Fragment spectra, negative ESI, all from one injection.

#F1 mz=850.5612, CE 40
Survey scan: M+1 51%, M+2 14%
strong (>30%): 255.233 [C16H31O2-] 327.233 [C22H31O2-] 790.541
medium (5-30%): 78.957 168.042 [C4H11NO4P-] 283.243 [C21H31-] 480.309 [C23H47NO7P-]
weak (<5%): 59.012 152.995 224.069 229.195 [C17H25-] 325.056 483.730 502.208 534.305
phosphatidylcholine; PC 16:0_22:6; C46H80NO8P; [M+HCOO]-. Eluted at 400 s.

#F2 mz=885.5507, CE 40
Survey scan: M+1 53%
strong (>30%): 78.957 283.264 [C18H35O2-] 885.550 [C47H82O13P- precursor]
medium (5-30%): 96.968 152.995 [C3H6O5P-] 241.012 [C6H10O8P-] 303.233 [C20H31O2-] 419.259 [C28H35O3-] 563.307 581.309 [C27H50O11P-]
weak (<5%): 119.098 119.913 221.866 223.001 [C6H8O7P-]
PI 18:0_20:4, C47H83O13P, [M-H]-; phosphatidylinositol by its class-specific fragments. Eluted at 404 s.

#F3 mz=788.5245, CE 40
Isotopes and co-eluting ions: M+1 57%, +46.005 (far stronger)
strong (>30%): 279.233 [C18H31O2-] 329.249 [C22H33O2-]
medium (5-30%): 77.906 78.957 233.003 285.259 [C21H33-] 397.135 788.529 [C45H75NO8P- precursor]
Likely formula C45H76NO8P ([M-H]-, ion C45H75NO8P-). Class: Glycerophospholipids. Eluted at 411 s.

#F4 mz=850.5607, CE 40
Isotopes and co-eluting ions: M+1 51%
strong (>30%): 255.233 [C16H31O2-] 327.233 [C22H31O2-] 790.541
medium (5-30%): 78.957 168.042 [C4H11NO4P-] 283.243 [C21H31-] 480.312 [C30H42NO4-]
weak (<5%): 59.012 83.013 102.987 134.852 140.074 224.071 [C14H10NO2-] 229.196 301.063 327.125 669.157
[M+HCOO]- of PC 16:0_22:6, C46H80NO8P (rule-based lipid annotation). Eluted at 415 s.

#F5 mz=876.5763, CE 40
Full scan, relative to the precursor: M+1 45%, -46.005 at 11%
strong (>30%): 78.957 281.248 [C18H33O2-] 327.234 816.554 [C47H79NO8P- loss of C2H4O2]
medium (5-30%): 218.792 283.244 [C21H31-] 336.203 [C15H30NO7-] 506.325 [C25H49NO7P-]
[M+HCOO]- of PC 18:1_22:6, C48H82NO8P (rule-based lipid annotation). Eluted at 421 s.

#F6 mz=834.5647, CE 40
strong (>30%): 78.957 152.995 [C3H6O5P-] 283.265 [C18H35O2-] 327.233 [C22H31O2-] 419.258 [C28H35O3-] 747.499 [C46H70NO5P-•]
medium (5-30%): 96.968 437.268 [C21H42O7P-] 463.226 [C25H36O6P-] 774.546
weak (<5%): 59.012 105.046 134.984 239.240 327.195 327.270 464.314 520.809 550.801
Composition C47H81NO9P-; not identified further. Class: Glycerophospholipids. Eluted at 425 s.

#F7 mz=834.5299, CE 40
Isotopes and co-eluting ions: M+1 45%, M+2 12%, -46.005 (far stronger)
strong (>30%): 78.957 152.995 [C3H6O5P-] 283.265 327.233 [C22H31O2-] 419.258 [C28H35O3-] 747.498 774.546
medium (5-30%): 96.968 437.268 463.223 464.314 [C23H47NO6P-] 834.536 [C46H77NO10P- precursor]
weak (<5%): 97.874 131.844 150.981 168.042 393.670 445.659 533.447
Head-group and chain ions give phosphatidylserine: PS 18:0_22:6, C46H78NO10P, [M-H]-. Eluted at 426 s.

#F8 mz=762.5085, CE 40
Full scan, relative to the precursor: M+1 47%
strong (>30%): 255.233 [C16H31O2-] 283.243 [C21H31-] 327.233 [C22H31O2-] 762.511 [C43H73NO8P- precursor]
medium (5-30%): 59.012 78.957 140.011 [C2H7NO4P-] 196.037 [C5H11NO5P-] 229.196 [C17H25-] 452.279
weak (<5%): 110.928 122.000 152.995 281.228 374.388 389.316 434.267
PE 16:0_22:6, C43H74NO8P, [M-H]-; phosphatidylethanolamine by its class-specific fragments. Eluted at 429 s.

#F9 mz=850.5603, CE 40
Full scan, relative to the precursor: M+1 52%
strong (>30%): 78.958 255.233 [C16H31O2-] 327.233 [C22H31O2-] 790.543
medium (5-30%): 186.831 224.069 [C7H15NO5P-] 283.242 [C21H31-] 480.307 833.142
weak (<5%): 69.003 790.404
[M+HCOO]- of PC 38:6, C46H80NO8P. Eluted at 431 s.

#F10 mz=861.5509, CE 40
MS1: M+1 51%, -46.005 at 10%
strong (>30%): 78.957 801.568 861.549 [C45H82O13P- precursor]
medium (5-30%): 152.995 [C3H6O5P-] 241.012 [C6H10O8P-] 277.756 279.232 [C18H31O2-] 283.263 [C18H35O2-] 327.232 [C22H31O2-] 328.237 529.652 835.183
Level 3: PI 18:0_18:2 | C45H83O13P | [M-H]-. Eluted at 439 s.

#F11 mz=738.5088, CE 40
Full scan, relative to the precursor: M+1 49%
strong (>30%): 255.233 [C16H31O2-] 303.233 [C20H31O2-]
medium (5-30%): 78.957 140.010 452.276 738.512 [C41H73NO8P- precursor]
weak (<5%): 59.012 138.875 163.950 259.246 296.027 299.984 337.037 466.397 485.419 567.502 620.477 660.932
[M-H]- of PE 16:0_20:4, C41H74NO8P (rule-based lipid annotation). Eluted at 441 s.

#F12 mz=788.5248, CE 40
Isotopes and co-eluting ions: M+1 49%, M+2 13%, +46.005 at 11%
strong (>30%): 281.248 [C18H33O2-] 327.233 [C22H31O2-] 788.526 [C45H75NO8P- precursor]
medium (5-30%): 59.012 78.957 140.011 [C6H4O4-•] 196.037 [C5H11NO5P-] 283.243 [C21H31-] 478.293 [C23H45NO7P-]
weak (<5%): 96.968 122.000 229.196 262.058 456.177 460.281 489.831 515.680 538.157 546.073
phosphatidylethanolamine; PE 18:1_22:6; C45H76NO8P; [M-H]-. Eluted at 442 s.

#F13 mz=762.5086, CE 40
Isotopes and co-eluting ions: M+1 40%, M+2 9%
strong (>30%): 78.957 255.233 [C16H31O2-] 327.234 [C22H31O2-] 702.565
medium (5-30%): 140.011 [C2H7NO4P-] 168.042 [C8H8O4-•] 283.243 [C21H31-] 327.193 [C14H32O6P-] 452.280 [C28H38NO4-] 762.510 [C43H73NO8P- precursor]
weak (<5%): 59.012 96.968 196.038 [C5H11NO5P-] 226.978 427.927 631.340 730.468
PE 16:0_22:6, C43H74NO8P, [M-H]-; phosphatidylethanolamine by its class-specific fragments. Eluted at 444 s.

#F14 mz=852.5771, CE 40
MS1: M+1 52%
strong (>30%): 255.233 [C16H31O2-] 281.248 [C18H33O2-] 303.233 [C20H31O2-] 329.248 [C22H33O2-] 792.556 [C45H79NO8P- loss of C2H4O2]
medium (5-30%): 78.957 542.208 607.728
weak (<5%): 160.997 168.042 [C4H11NO4P-] 224.070 231.982 454.445
Lipid: PC 38:5 (C46H82NO8P, [M+HCOO]-). Eluted at 446 s.

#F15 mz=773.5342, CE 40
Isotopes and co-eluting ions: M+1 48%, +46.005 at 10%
strong (>30%): 78.957 255.232 [C16H31O2-] 281.248 [C18H33O2-] 307.264 [C20H35O2-] 773.535 [C42H78O10P- precursor]
medium (5-30%): 55.912 152.995 [C3H6O5P-] 275.102 391.221 713.560
weak (<5%): 71.891
PG 36:2, C42H79O10P, [M-H]-; phosphatidylglycerol (or its isomer BMP) by its class-specific fragments. Sum composition; the individual chains are not resolved. Eluted at 448 s.

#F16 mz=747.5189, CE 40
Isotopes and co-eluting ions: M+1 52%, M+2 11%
strong (>30%): 255.233 [C16H31O2-] 281.248 [C18H33O2-] 747.520 [C40H76O10P- precursor]
medium (5-30%): 78.957 152.994
weak (<5%): 74.930 96.968 139.090 171.005 175.998 328.237 346.044 391.227 412.760 465.261 483.271 545.373 687.542
Head-group and chain ions give phosphatidylglycerol (or its isomer BMP): PG 16:0_18:1, C40H77O10P, [M-H]-. Eluted at 449 s.

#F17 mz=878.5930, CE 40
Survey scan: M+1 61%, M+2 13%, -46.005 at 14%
strong (>30%): 78.957 303.234 329.249 [C22H33O2-] 818.566
medium (5-30%): 99.868 115.919 158.192 198.935 267.036 281.248 [C18H33O2-] 329.976 417.733
[M+HCOO]- of PC 18:1_22:5, C48H84NO8P (rule-based lipid annotation). Double-bond positions are not determined. Eluted at 452 s.

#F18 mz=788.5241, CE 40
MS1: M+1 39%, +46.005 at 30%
strong (>30%): 78.957 281.248 [C18H33O2-] 327.234 [C22H31O2-] 788.529 [C45H75NO8P- precursor]
medium (5-30%): 140.010 [C6H4O4-•] 283.242 [C21H31-] 284.270 478.293 [C23H45NO7P-] 667.588 701.500
weak (<5%): 115.955 152.995 280.863 287.757 288.685 329.318
Head-group and chain ions give phosphatidylethanolamine: PE 18:1_22:6, C45H76NO8P, [M-H]-. Eluted at 457 s.

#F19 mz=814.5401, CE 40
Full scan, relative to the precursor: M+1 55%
strong (>30%): 78.957 307.264 [C20H35O2-] 327.233 [C22H31O2-] 814.545 [C47H77NO8P- precursor]
medium (5-30%): 59.012 94.898 163.885 283.244 423.923
Likely formula C47H78NO8P ([M-H]-, ion C47H77NO8P-). Class: Glycerophospholipids. Eluted at 458 s.

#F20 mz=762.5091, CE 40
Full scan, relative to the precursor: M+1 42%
strong (>30%): 78.957 255.234 [C16H31O2-] 283.243 [C21H31-] 327.234 762.510 [C43H73NO8P- precursor]
medium (5-30%): 59.012 140.011 [C2H7NO4P-] 375.223 452.282 702.568
Lipid: PE 16:0_22:6 (C43H74NO8P, [M-H]-). Eluted at 459 s.

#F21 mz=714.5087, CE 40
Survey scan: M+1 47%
strong (>30%): 255.233 [C16H31O2-] 279.233 [C18H31O2-]
medium (5-30%): 78.958 140.011 [C2H7NO4P-] 452.278 [C21H43NO7P-] 714.511 [C39H73NO8P- precursor]
weak (<5%): 196.037 237.223 281.248 680.411
[M-H]- of PE 16:0_18:2, C39H74NO8P (rule-based lipid annotation). Eluted at 461 s.

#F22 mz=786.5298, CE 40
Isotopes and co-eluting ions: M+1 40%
strong (>30%): 78.957 152.995 [C3H6O5P-] 279.233 [C18H31O2-] 283.264 [C18H35O2-] 419.259 [C28H35O3-] 699.498 [C39H72O8P- loss of C3H5NO2]
medium (5-30%): 93.910 130.014 [C4H4NO4-] 186.823 415.229 437.265 490.738 786.539
Lipid: PS 18:0_18:2 (C42H78NO10P, [M-H]-). Eluted at 466 s.

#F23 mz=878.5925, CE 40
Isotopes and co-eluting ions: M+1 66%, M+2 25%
strong (>30%): 255.233 [C16H31O2-] 355.265 818.575
medium (5-30%): 70.066 [C4H8N-] 76.995 78.957 102.091 193.217 218.116 539.688
Likely formula C48H84NO8P ([M+HCOO]-, ion C49H85NO10P-). Class: Glycerophospholipids. Eluted at 469 s.

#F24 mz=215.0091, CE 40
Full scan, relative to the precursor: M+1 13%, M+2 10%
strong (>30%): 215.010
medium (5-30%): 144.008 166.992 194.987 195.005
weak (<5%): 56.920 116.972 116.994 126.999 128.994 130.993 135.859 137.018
No confident match or formula. Eluted at 471 s.

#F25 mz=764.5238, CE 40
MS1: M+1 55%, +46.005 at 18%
strong (>30%): 281.249 [C18H33O2-] 303.233 [C20H31O2-]
medium (5-30%): 78.957 241.217 [C15H29O2-] 255.234 329.247 478.295 582.521 764.525 [C43H75NO8P- precursor]
weak (<5%): 122.000 240.270 [C16H34N-]
Likely formula C43H76NO8P ([M-H]-, ion C43H75NO8P-). Class: Glycerophospholipids. Eluted at 475 s.

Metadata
Organism or sample type: Mus musculus
Mass spectrometer: Thermo Q Exactive Plus Orbitrap
Material: heart
Method: negative ion mode, reversed phase C18
Genotype: Fgf21 floxed control (wild type)
Time: 3 days post-surgery
Treatment: sham surgery (control)
Run details: sample source: Heart
Project: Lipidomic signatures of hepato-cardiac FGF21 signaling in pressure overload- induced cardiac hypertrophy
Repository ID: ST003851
